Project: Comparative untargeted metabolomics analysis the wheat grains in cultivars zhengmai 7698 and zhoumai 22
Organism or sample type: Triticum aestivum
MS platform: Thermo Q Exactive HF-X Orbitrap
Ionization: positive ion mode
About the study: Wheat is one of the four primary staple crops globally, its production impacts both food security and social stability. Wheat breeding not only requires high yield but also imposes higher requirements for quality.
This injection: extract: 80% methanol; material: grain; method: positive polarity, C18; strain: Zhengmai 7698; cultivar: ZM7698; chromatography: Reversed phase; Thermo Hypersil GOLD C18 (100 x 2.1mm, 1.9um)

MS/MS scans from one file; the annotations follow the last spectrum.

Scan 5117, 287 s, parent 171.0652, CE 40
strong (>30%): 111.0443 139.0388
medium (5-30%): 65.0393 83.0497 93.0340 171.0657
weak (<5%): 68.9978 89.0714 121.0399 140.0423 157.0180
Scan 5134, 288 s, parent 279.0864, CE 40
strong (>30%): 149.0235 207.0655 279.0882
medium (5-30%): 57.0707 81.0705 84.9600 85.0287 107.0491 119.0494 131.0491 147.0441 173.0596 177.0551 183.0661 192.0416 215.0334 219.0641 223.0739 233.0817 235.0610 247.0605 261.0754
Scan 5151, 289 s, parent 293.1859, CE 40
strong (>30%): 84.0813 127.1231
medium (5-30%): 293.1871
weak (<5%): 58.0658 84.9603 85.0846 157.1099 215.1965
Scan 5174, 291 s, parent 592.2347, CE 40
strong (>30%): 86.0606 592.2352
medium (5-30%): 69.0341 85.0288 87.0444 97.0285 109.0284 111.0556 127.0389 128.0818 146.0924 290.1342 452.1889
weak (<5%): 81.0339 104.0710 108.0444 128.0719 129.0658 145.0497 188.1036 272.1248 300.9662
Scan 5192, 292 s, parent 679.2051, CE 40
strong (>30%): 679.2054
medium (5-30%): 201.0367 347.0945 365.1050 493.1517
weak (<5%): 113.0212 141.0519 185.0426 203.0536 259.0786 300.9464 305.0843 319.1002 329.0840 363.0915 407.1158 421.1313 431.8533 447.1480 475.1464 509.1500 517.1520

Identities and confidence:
5117 (171.0652): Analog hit: 2,6-Dimethoxy-4-methylphenol | COc1cc(C)cc(OC)c1O | [M+H]+ | delta +1.9793 | +O -CH2. Formula C8H10O4, [M+H]+.
Peak formulas, by exact mass: 171.0657: precursor | 139.0388: C7H7O3+ loss of CH4O | 111.0443: C6H7O2+ loss of C2H4O2 | 93.0340: C6H5O+ loss of C2H6O3 | 83.0497: C5H7O+ loss of C3H4O3 | 65.0393: C5H5+ loss of C3H6O4
5134 (279.0864): Composition C14H15O6+; not identified further.
Peak formulas, by exact mass: 279.0882: precursor | 261.0754: C14H13O5+ loss of H2O | 247.0605: C13H11O5+ loss of CH4O | 235.0610: C12H11O5+ loss of C2H4O | 233.0817: C13H13O4+ loss of CH2O2 | 215.0334: C12H7O4+ loss of C2H8O2 | 207.0655: C11H11O4+ loss of C3H4O2 | 192.0416: C10H8O4+• | 183.0661: C9H11O4+ loss of C5H4O2 | 177.0551: C10H9O3+ loss of C4H6O3 | 173.0596: C11H9O2+ loss of C3H6O4 | 149.0235: C8H5O3+ loss of C6H10O3 | 147.0441: C9H7O2+ loss of C5H8O4 | 131.0491: C9H7O+ loss of C5H8O5 | 119.0494: C8H7O+ loss of C6H8O5 | 107.0491: C7H7O+ loss of C7H8O5 | 85.0287: C4H5O2+ loss of C10H10O4 | 81.0705: C6H9+ loss of C8H6O6 | 57.0707: C4H9+
5151 (293.1859): C16H25N2O3+; most likely C16H24N2O3 as [M+H]+. No structure assigned.
Peak formulas, by exact mass: 293.1871: precursor | 127.1231: C7H15N2+ loss of C9H10O3 | 84.0813: C5H10N+
5174 (592.2347): C24H38N3O14+; most likely C24H37N3O14 as [M+H]+. No structure assigned.
Peak formulas, by exact mass: 592.2352: precursor | 452.1889: C17H30N3O11+ loss of C7H8O3 | 300.9662: C4H3N3O13+• | 290.1342: C11H20N3O6+ | 272.1248: C11H18N3O5+ | 188.1036: C7H14N3O3+ | 146.0924: C5H12N3O2+ | 145.0497: C6H9O4+ | 129.0658: C5H9N2O2+ | 128.0818: C5H10N3O+ | 128.0719: C6H10NO2+ | 127.0389: C6H7O3+ | 111.0556: C5H7N2O+ | 109.0284: C6H5O2+ | 108.0444: C6H6NO+ | 104.0710: C4H10NO2+ | 97.0285: C5H5O2+ | 87.0444: C4H7O2+ | 86.0606: C4H8NO+ | 85.0288: C4H5O2+ | 81.0339: C5H5O+ | 69.0341: C4H5O+
5192 (679.2051): C26H40NaO19+; most likely C26H40O19 as [M+Na]+. No structure assigned.
Peak formulas, by exact mass: 679.2054: precursor | 517.1520: C20H30NaO14+ loss of C6H10O5 | 493.1517: C18H30NaO14+ loss of C8H10O5 | 475.1464: C20H27O13+ | 447.1480: C17H28NaO12+ | 421.1313: C15H26NaO12+ | 407.1158: C14H24NaO12+ | 365.1050: C12H22NaO11+ | 347.0945: C12H20NaO10+ | 329.0840: C12H18NaO9+ | 319.1002: C11H20NaO9+ | 305.0843: C10H18NaO9+ | 259.0786: C9H16NaO7+ | 203.0536: C6H12NaO6+ | 201.0367: C6H10NaO6+ | 185.0426: C6H10NaO5+ | 141.0519: C5H10NaO3+ | 113.0212: C3H6NaO3+
